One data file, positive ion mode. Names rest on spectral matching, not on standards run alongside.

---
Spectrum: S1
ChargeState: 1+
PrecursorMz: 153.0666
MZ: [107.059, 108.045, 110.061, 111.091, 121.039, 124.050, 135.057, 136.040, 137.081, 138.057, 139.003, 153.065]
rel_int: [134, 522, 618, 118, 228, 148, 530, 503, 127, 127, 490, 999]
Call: Ion C7H9N2O2+, likely [M+H]+ of C7H8N2O2; structure open. Estimated probability 0.95. tR 1.3 min. CE 15.
Candidates for C7H8N2O2 [M+H]+, with the chance of each: 0.29 N1-Methyl-2-pyridone-5-carboxamide, Cn1cc(C(N)=O)ccc1=O | 0.04 O=C1NN(O)C2=CC=CCC12 | 0.03 3-Hydroxyphenylurea, NC(=O)Nc1cccc(O)c1 | 0.64 not listed

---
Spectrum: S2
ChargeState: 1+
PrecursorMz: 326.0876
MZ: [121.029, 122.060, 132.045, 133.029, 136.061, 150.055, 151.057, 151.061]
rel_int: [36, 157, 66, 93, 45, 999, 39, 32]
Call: Ion C14H16NO8+, likely [M+H]+ of C14H15NO8; structure open. Class: Organooxygen compounds. Estimated probability 0.92. tR 1.3 min. CE 15.

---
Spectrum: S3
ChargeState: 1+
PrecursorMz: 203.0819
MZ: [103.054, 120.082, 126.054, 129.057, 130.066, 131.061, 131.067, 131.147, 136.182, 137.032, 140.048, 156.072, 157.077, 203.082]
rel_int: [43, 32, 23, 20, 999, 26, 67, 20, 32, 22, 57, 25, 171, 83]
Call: Ion C11H11N2O2+, likely [M+H]+ of C11H10N2O2; structure open. Estimated probability 0.88. tR 1.6 min. CE 15.
Candidates for C11H10N2O2 [M+H]+, with the chance of each: 0.09 Imino-tryptophan, N=C(Cc1c[nH]c2ccccc12)C(=O)O | 0.03 2-(1H-1,4-benzodiazepin-3-yl)acetic acid, O=C(O)CC1=CNc2ccccc2C=N1 | 0.88 not listed

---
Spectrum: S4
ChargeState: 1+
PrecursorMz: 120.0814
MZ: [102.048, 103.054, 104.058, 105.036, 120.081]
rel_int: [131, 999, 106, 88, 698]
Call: The ion is C8H10N+. Estimated probability 1.00. tR 1.7 min. CE 15.

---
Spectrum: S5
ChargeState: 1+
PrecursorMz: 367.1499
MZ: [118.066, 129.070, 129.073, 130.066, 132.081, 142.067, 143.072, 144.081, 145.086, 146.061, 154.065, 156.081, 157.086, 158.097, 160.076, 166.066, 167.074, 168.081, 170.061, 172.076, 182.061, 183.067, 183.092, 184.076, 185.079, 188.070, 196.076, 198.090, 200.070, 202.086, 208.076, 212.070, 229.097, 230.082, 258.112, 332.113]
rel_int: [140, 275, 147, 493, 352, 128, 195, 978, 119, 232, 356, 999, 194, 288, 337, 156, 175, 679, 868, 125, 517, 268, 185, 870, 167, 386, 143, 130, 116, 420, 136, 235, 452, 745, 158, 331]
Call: Tentative: 1-beta-D-Glucopyranosyl-L-tryptophan (C17H22N2O7, [M+H]+), OC1C(O)C(O)C(CO)OC1n1cc(CC(N)C(=O)O)c2ccccc21, or a close isomer. Compound class: Nucleoside and nucleotide analogues. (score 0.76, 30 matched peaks). tR 1.8 min. CE 15.

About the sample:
Instrument: Waters SYNAPT G2-S
